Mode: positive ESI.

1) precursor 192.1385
100.0761 7 C5H10NO+
110.0091 5
119.0494 100 C8H7O+
120.0528 10
128.0194 24
130.0170 4
135.0443 6
192.1384 74 C12H18NO+ precursor
Interpretation: Composition C12H18NO+; not identified further. Elutes at 4.0 min.

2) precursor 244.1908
81.0705 9 C6H9+
83.0862 9 C6H11+
95.0860 8 C7H11+
97.1017 6 C7H13+
107.0859 8 C8H11+
121.1014 7 C9H13+
163.1482 16 C12H19+
173.1326 4 C13H17+
180.1747 29 C12H22N+
181.1587 6 C12H21O+
181.1781 4
198.1854 5 C12H24NO+
208.1696 15 C13H22NO+
226.1801 100 C13H24NO2+
227.1835 16
Interpretation: Likely formula C13H25NO3 ([M+H]+, ion C13H26NO3+). Elutes at 3.8 min.
Ranked candidates for C13H25NO3 [M+H]+: 13-amino-13-oxotridecanoic acid, NC(=O)CCCCCCCCCCCC(=O)O (in silico), p=0.21; not listed, p=0.79

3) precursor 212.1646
67.0550 68 C5H7+
69.0706 18 C5H9+
79.0549 23 C6H7+
81.0705 97 C6H9+
83.0862 25 C6H11+
91.0548 15 C7H7+
93.0704 68 C7H9+
95.0861 26 C7H11+
97.0653 19 C6H9O+
107.0859 39 C8H11+
111.0808 17 C7H11O+
121.1014 34 C9H13+
133.1013 24 C10H13+
135.1170 33 C10H15+
149.1326 100 C11H17+
159.1169 45 C12H15+
177.1275 25 C12H17O+
195.1381 43 C12H19O2+
Interpretation: Composition C12H22NO2+; not identified further. Elutes at 3.6 min.

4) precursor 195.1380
67.0550 54 C5H7+
69.0706 18 C5H9+
79.0549 29 C6H7+
81.0705 100 C6H9+
83.0861 18 C6H11+
91.0548 24 C7H7+
93.0704 59 C7H9+
95.0861 30 C7H11+
107.0859 31 C8H11+
113.9640 22
121.1014 17 C9H13+
133.1013 27 C10H13+
135.1169 36 C10H15+
149.1325 29 C11H17+
149.9617 15
159.1167 25 C12H15+
172.9776 23
195.1379 29 C12H19O2+ precursor
Interpretation: Composition C12H19O2+; not identified further. Elutes at 3.9 min.

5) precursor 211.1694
67.0550 23 C5H7+
69.0706 18 C5H9+
81.0705 32 C6H9+
93.0704 21 C7H9+
95.0860 35 C7H11+
105.0339 51
107.0860 31 C8H11+
109.1016 100 C8H13+
119.0858 28
121.1014 18 C9H13+
123.0808 16 C8H11O+
133.1013 33 C10H13+
135.1170 95 C10H15+
137.0961 20 C9H13O+
149.0598 76
149.1327 17 C11H17+
175.1482 27 C13H19+
193.1588 20 C13H21O+
Interpretation: Likely formula C13H22O2 ([M+H]+, ion C13H23O2+). Elutes at 3.4 min.

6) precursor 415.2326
55.0550 19 C4H7+
67.0550 14 C5H7+
79.0549 8 C6H7+
81.0705 9 C6H9+
83.0861 25 C6H11+
91.8880 10
93.0705 8 C7H9+
97.1017 100 C7H13+
98.1050 11
107.0859 37 C8H11+
111.0444 13 C6H7O2+
125.0964 84 C8H13O+
143.1069 8 C8H15O2+
171.1016 23 C9H15O3+
189.1121 52 C9H17O4+
227.1278 58 C12H19O4+
228.1310 9
415.2325 17 C21H35O8+ precursor
Interpretation: Composition C21H35O8+; not identified further. Elutes at 4.0 min.

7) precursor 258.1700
67.0550 6 C5H7+
85.0291 6 C4H5O2+
86.0606 58 C4H8NO+
87.0447 8 C4H7O2+
93.0705 14 C7H9+
95.0860 48 C7H11+
104.0710 33 C4H10NO2+
109.1016 18 C8H13+
119.0858 19 C9H11+
137.0962 26 C9H13O+
138.0995 5
155.1067 100 C9H15O2+
156.1102 8
225.1481 4
240.1597 8 C13H22NO3+
258.1701 13 C13H24NO4+ precursor
Interpretation: Likely formula C13H23NO4 ([M+H]+, ion C13H24NO4+). Elutes at 3.4 min.

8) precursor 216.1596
67.0551 5 C5H7+
69.0706 9 C5H9+
80.9484 10
93.0705 5 C7H9+
95.0862 6 C7H11+
97.0653 8 C6H9O+
107.0861 7 C8H11+
109.1016 8 C8H13+
135.1169 34 C10H15+
152.1435 29 C10H18N+
153.1275 18 C10H17O+
163.1123 5 C11H15O+
170.1541 10 C10H20NO+
172.1333 7 C9H18NO2+
176.9722 8
180.1382 14 C11H18NO+
198.1489 100 C11H20NO2+
199.1524 11
Interpretation: Likely formula C11H21NO3 ([M+H]+, ion C11H22NO3+). Elutes at 3.2 min.
Ranked candidates for C11H21NO3 [M+H]+: 11-amino-11-oxoundecanoic acid, NC(=O)CCCCCCCCCC(=O)O (in silico), p=0.17; not listed, p=0.83

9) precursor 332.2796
57.0707 77 C4H9+
67.0550 81 C5H7+
69.0706 46 C5H9+
79.0549 32 C6H7+
81.0705 100 C6H9+
93.0704 38 C7H9+
95.0861 84 C7H11+
107.0860 39 C8H11+
109.1015 80 C8H13+
121.1014 58 C9H13+
123.1170 39 C9H15+
135.1168 42 C10H15+
155.1072 29 C9H15O2+
172.1331 56 C9H18NO2+
173.1173 37 C9H17O3+
261.2214 68 C18H29O+
279.2319 91 C18H31O2+
296.2583 55 C18H34NO2+
Interpretation: Composition C18H38NO4+; not identified further. Elutes at 4.1 min.

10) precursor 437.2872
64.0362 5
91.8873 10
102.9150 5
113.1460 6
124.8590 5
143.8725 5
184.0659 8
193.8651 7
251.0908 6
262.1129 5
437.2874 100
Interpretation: Not annotated. Elutes at 3.6 min.

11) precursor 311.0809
92.0500 18 C6H6N+
108.0447 36 C6H6NO+
155.0690 6
156.0114 70 C6H6NO2S+
156.0768 82 C6H10N3O2+
157.0151 4
157.0800 6
218.0230 13 C6H8N3O4S+
230.0798 3
245.1033 20 C12H13N4O2+
311.0807 100 C12H15N4O4S+ precursor
Interpretation: C12H14N4O4S, seen as [M+H]+. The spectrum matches Sulfadimethoxine, COc1cc(NS(=O)(=O)c2ccc(N)cc2)nc(OC)n1 (MSI level 2). Ambiguous: Sulfadoxine (COc1ncnc(NS(=O)(=O)c2ccc(N)cc2)c1OC) fits too. Elutes at 3.4 min.

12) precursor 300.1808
74.0971 38
91.8881 17
99.0445 39 C5H7O2+
101.0602 21 C5H9O2+
119.0860 14 C9H11+
133.1011 15 C10H13+
137.0962 21 C9H13O+
149.0600 14 C9H9O2+
164.9301 14
165.0913 14 C10H13O2+
183.1018 74 C10H15O3+
205.1225 30 C13H17O2+
223.1331 48 C13H19O3+
224.1365 15
247.1329 36 C15H19O3+
265.1437 100 C15H21O4+
266.1479 15
283.1539 43 C15H23O5+
Interpretation: Composition C15H26NO5+; not identified further. Elutes at 3.3 min.

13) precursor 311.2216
71.0499 30 C4H7O+
85.0653 30 C5H9O+
93.0704 26 C7H9+
95.0860 27 C7H11+
99.0810 28 C6H11O+
105.0703 52 C8H9+
107.0859 86 C8H11+
109.1016 40 C8H13+
123.0807 46 C8H11O+
125.0963 37 C8H13O+
127.1119 75 C8H15O+
133.1013 33 C10H13+
155.1068 45 C9H15O2+
165.1274 36 C11H17O+
175.1482 60 C13H19+
189.1274 31
193.1588 100 C13H21O+
211.1693 84 C13H23O2+
Interpretation: Composition C18H31O4+; not identified further. Elutes at 3.5 min.

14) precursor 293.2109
81.0705 48 C6H9+
93.0704 43 C7H9+
95.0860 53 C7H11+
99.0445 92 C5H7O2+
107.0859 57 C8H11+
109.0651 37 C7H9O+
109.1015 72 C8H13+
119.0859 46 C9H11+
121.1013 61 C9H13+
123.0807 100 C8H11O+
133.1015 38 C10H13+
135.0805 44 C9H11O+
139.1118 70 C9H15O+
147.1168 42 C11H15+
149.0962 47 C10H13O+
203.1279 62
241.1434 88
259.1541 98
Interpretation: Composition C18H29O3+; not identified further. Elutes at 3.2 min.

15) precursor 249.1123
59.0501 25 C3H7O+
91.8877 20
109.0653 26 C7H9O+
109.1019 21 C8H13+
111.0811 33 C7H11O+
119.0861 22 C9H11+
133.1014 27 C10H13+
137.0963 22 C9H13O+
149.0962 23 C10H13O+
149.1909 22
151.1120 27 C10H15O+
159.0806 24 C11H11O+
163.1117 33 C11H15O+
226.9232 22
249.1121 100 C14H17O4+ precursor
Interpretation: Tentative composition C14H17O4+. Elutes at 3.2 min.
Ranked candidates for C14H16O4 [M+H]+: CC1=CC2(C)C(OC1=O)C1OC(=O)C(C)=CC12C, p=0.10; not listed, p=0.90

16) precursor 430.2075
87.0447 4 C4H7O2+
89.0603 23 C4H9O2+
90.9772 12
105.0340 7 C7H5O+
113.0603 4 C6H9O2+
115.0392 13 C5H7O3+
131.0862 5 C10H11+
133.1015 6 C10H13+
149.0598 100 C9H9O2+
150.0634 9
158.9645 5
175.1118 12 C12H15O+
193.0861 13 C11H13O3+
203.0915 6 C9H15O5+
226.9521 5
235.1330 48 C14H19O3+
247.1186 5 C11H19O6+
295.1545 5 C16H23O5+
Interpretation: Likely formula C20H28O9 ([M+NH4]+, ion C20H32NO9+). Elutes at 4.0 min.
Ranked candidates for C20H28O9 [M+NH4]+: O=C(CCCC(=O)OCCOCCOC(=O)c1ccccc1)OCCOCCO (in silico), p=0.12; not listed, p=0.88

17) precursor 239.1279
59.0499 8 C3H7O+
105.0339 100 C7H5O+
106.0372 9
163.0754 78 C10H11O2+
164.0788 10
Interpretation: Likely formula C13H18O4 ([M+H]+, ion C13H19O4+). Elutes at 3.8 min.
Ranked candidates for C13H18O4 [M+H]+: 1-(2-hydroxypropoxy)propan-2-yl benzoate, CC(O)COCC(C)OC(=O)c1ccccc1, p=0.30; 3-(3-hydroxypropoxy)propyl benzoate, O=C(OCCCOCCCO)c1ccccc1, p=0.12; 2-(2-hydroxypropoxy)propyl benzoate, CC(O)COC(C)COC(=O)c1ccccc1, p=0.06; 1-(1-hydroxypropan-2-yloxy)propan-2-yl benzoate, CC(CO)OCC(C)OC(=O)c1ccccc1, p=0.06; 2-(1-hydroxypropan-2-yloxy)propyl benzoate, CC(CO)OC(C)COC(=O)c1ccccc1, p=0.03; not listed, p=0.43

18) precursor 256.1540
59.0499 59 C3H7O+
105.0339 44 C7H5O+
117.0912 7 C6H13O2+
163.0754 100 C10H11O2+
164.0786 14
Interpretation: Likely formula C13H18O4 ([M+NH4]+, ion C13H22NO4+). Elutes at 3.9 min.
Ranked candidates for C13H18O4 [M+NH4]+: 1-(2-hydroxypropoxy)propan-2-yl benzoate, CC(O)COCC(C)OC(=O)c1ccccc1, p=0.13; 1-(1-hydroxypropan-2-yloxy)propan-2-yl benzoate, CC(CO)OCC(C)OC(=O)c1ccccc1, p=0.10; 2-(2-hydroxypropoxy)propyl benzoate, CC(O)COC(C)COC(=O)c1ccccc1, p=0.04; 2-(1-hydroxypropan-2-yloxy)propyl benzoate, CC(CO)OC(C)COC(=O)c1ccccc1, p=0.03; not listed, p=0.70

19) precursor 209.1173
55.0551 21 C4H7+
67.0550 27 C5H7+
79.0549 50 C6H7+
81.0705 31 C6H9+
83.0860 27 C6H11+
93.0704 68 C7H9+
95.0496 18 C6H7O+
95.0860 85 C7H11+
105.0340 41 C7H5O+
107.0494 17 C7H7O+
107.0859 66 C8H11+
119.0858 23 C9H11+
121.0650 18 C8H9O+
121.1014 29 C9H13+
135.1170 100 C10H15+
145.1013 63 C11H13+
149.0598 92 C9H9O2+
163.1118 71 C11H15O+
Interpretation: Composition C12H17O3+; not identified further. Elutes at 3.5 min.

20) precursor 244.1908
71.0499 32 C4H7O+
81.0705 14 C6H9+
93.0704 16 C7H9+
95.0861 17 C7H11+
109.0652 14 C7H9O+
109.1015 13 C8H13+
119.0858 61 C9H11+
121.1016 14 C9H13+
123.0806 13 C8H11O+
131.0857 15 C10H11+
133.1014 34 C10H13+
149.1327 14 C11H17+
151.1118 35 C10H15O+
169.0859 30
173.1326 53 C13H17+
191.1431 37 C13H19O+
209.1537 100 C13H21O2+
210.1572 15
Interpretation: Likely formula C13H22O3 ([M+NH4]+, ion C13H26NO3+). Elutes at 3.3 min.

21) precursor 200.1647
67.0550 37 C5H7+
69.0706 18 C5H9+
71.0498 21 C4H7O+
81.0705 100 C6H9+
85.0654 49 C5H9O+
91.0548 10 C7H7+
95.0860 90 C7H11+
99.0809 9 C6H11O+
105.0703 13 C8H9+
119.0858 13 C9H11+
121.1014 14 C9H13+
123.1170 12 C9H15+
128.9509 26
131.9744 19
135.9453 9
147.1169 48 C11H15+
165.1275 37 C11H17O+
183.1381 20 C11H19O2+
Interpretation: Composition C11H22NO2+; not identified further. Elutes at 3.4 min.

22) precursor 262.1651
79.0549 4 C6H7+
91.8881 6
93.0704 4 C7H9+
95.0861 4 C7H11+
111.1173 5 C8H15+
121.1013 22 C9H13+
135.1169 9 C10H15+
139.1119 16 C9H15O+
145.1015 6 C11H13+
163.1119 13 C11H15O+
164.9207 6
164.9301 7
181.1223 6 C11H17O2+
209.1170 4 C12H17O3+
227.1278 21 C12H19O4+
245.1385 100 C12H21O5+
246.1418 13
Interpretation: Composition C12H24NO5+; not identified further. Elutes at 3.1 min.

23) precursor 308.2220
262.2165 2 C17H28NO+
290.2115 26 C18H28NO2+
291.2147 6
308.2220 100 C18H30NO3+ precursor
Interpretation: Likely formula C18H29NO3 ([M+H]+, ion C18H30NO3+). Elutes at 3.5 min.
Ranked candidates for C18H29NO3 [M+H]+: 1-hydroxy-12-(5-hydroxy-6-methylpyridin-2-yl)dodecan-6-one, Cc1nc(CCCCCCC(=O)CCCCCO)ccc1O, p=0.06; 12-(4-hydroxyanilino)dodecanoic acid, O=C(O)CCCCCCCCCCCNc1ccc(O)cc1, p=0.04; O=C(O)CC1(CN2CC3(CCCCC3)CC2=O)CCCCC1, p=0.03; not listed, p=0.87

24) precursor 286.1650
93.0705 10 C7H9+
101.0602 23 C5H9O2+
125.0599 100 C7H9O2+
126.0633 12
127.0756 28 C7H11O2+
128.9511 10
129.0548 10 C6H9O3+
147.1167 12 C11H15+
205.1223 14 C13H17O2+
207.1381 13 C13H19O2+
209.1171 38 C12H17O3+
215.1069 11 C14H15O2+
225.1486 18 C13H21O3+
233.1170 10 C14H17O3+
251.1278 68 C14H19O4+
252.1315 18
269.1383 87 C14H21O5+
270.1418 16
Interpretation: Composition C14H24NO5+; not identified further. Elutes at 3.0 min.

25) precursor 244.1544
67.0549 8 C5H7+
81.0705 7 C6H9+
85.0290 5 C4H5O2+
85.0655 5 C5H9O+
90.0555 14 C3H8NO2+
93.0704 10 C7H9+
95.0860 38 C7H11+
96.0893 4
109.1016 23 C8H13+
119.0859 20 C9H11+
137.0962 28 C9H13O+
147.1169 4 C11H15+
155.1067 100 C9H15O2+
156.1099 10
169.0858 4 C9H13O3+
200.1645 11 C11H22NO2+
Interpretation: Composition C12H22NO4+; not identified further. Elutes at 3.4 min.

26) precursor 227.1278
67.0550 23 C5H7+
81.0705 17 C6H9+
83.0497 34 C5H7O+
90.9772 29
93.0704 17 C7H9+
97.0653 15 C6H9O+
109.1016 22 C8H13+
111.0444 100 C6H7O2+
111.0808 27 C7H11O+
121.1015 15 C9H13+
135.1170 30 C10H15+
145.1012 20 C11H13+
149.0598 53 C9H9O2+
153.1275 47 C10H17O+
163.1118 65 C11H15O+
173.0962 15 C12H13O+
181.1224 65 C11H17O2+
191.1067 32 C12H15O2+
Interpretation: Likely formula C12H18O4 ([M+H]+, ion C12H19O4+). Elutes at 3.2 min.
Ranked candidates for C12H18O4 [M+H]+: Senkyunolide N, CCCCC1OC(=O)C2=C1CCC(O)C2O, p=0.14; not listed, p=0.86

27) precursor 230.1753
95.0862 7 C7H11+
97.0655 5 C6H9O+
99.0810 5 C6H11O+
109.1018 15 C8H13+
111.0809 7 C7H11O+
121.1015 24 C9H13+
122.1051 6
123.0808 6 C8H11O+
135.1172 8 C10H15+
137.0962 40 C9H13O+
149.1328 16 C11H17+
153.1280 5 C10H17O+
177.1272 36 C12H17O+
178.1311 7
195.1381 100 C12H19O2+
196.1417 12
208.9553 8
213.1486 10 C12H21O3+
Interpretation: Likely formula C12H20O3 ([M+NH4]+, ion C12H24NO3+). Class: Lactones. Elutes at 3.6 min.

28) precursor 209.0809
55.0187 86 C3H3O+
71.0499 19 C4H7O+
93.0704 24 C7H9+
103.0547 21 C8H7+
105.0703 23 C8H9+
119.0858 42 C9H11+
121.0650 43 C8H9O+
123.0807 22 C8H11O+
131.0493 18 C9H7O+
131.0857 26 C10H11+
133.1013 34
145.0284 42 C9H5O2+
149.0598 74 C9H9O2+
151.1118 21
177.0547 100 C10H9O3+
181.0862 18 C10H13O3+
191.0703 51 C11H11O3+
209.0809 75 C11H13O4+ precursor
Interpretation: Sinapaldehyde, COc1cc(C=CC=O)cc(OC)c1O or a close isomer (C11H12O4, [M+H]+). Elutes at 3.0 min.
Ranked candidates for C11H12O4 [M+H]+: Sinapaldehyde, COc1cc(C=CC=O)cc(OC)c1O, p=0.38; not listed, p=0.62

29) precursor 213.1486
67.0549 55 C5H7+
69.0706 19 C5H9+
79.0548 24 C6H7+
81.0705 100 C6H9+
83.0861 29 C6H11+
91.0547 18 C7H7+
93.0704 47 C7H9+
95.0860 66 C7H11+
97.0653 20 C6H9O+
107.0859 27 C8H11+
109.1015 18 C8H13+
121.1014 18 C9H13+
133.1013 33 C10H13+
135.1169 23 C10H15+
149.1326 31 C11H17+
159.1169 12 C12H15+
161.1325 24
179.1430 14
Interpretation: Composition C12H21O3+; not identified further. Elutes at 3.8 min.
Ranked candidates for C12H22O4 [M+H-H2O]+: Dodecanedioic acid, O=C(O)CCCCCCCCCCC(=O)O, p=0.13; not listed, p=0.87

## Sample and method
Sample origin: Homo sapiens
Instrument: Q Exactive
Study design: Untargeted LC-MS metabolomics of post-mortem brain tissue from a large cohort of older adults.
Material: brain tissue
Data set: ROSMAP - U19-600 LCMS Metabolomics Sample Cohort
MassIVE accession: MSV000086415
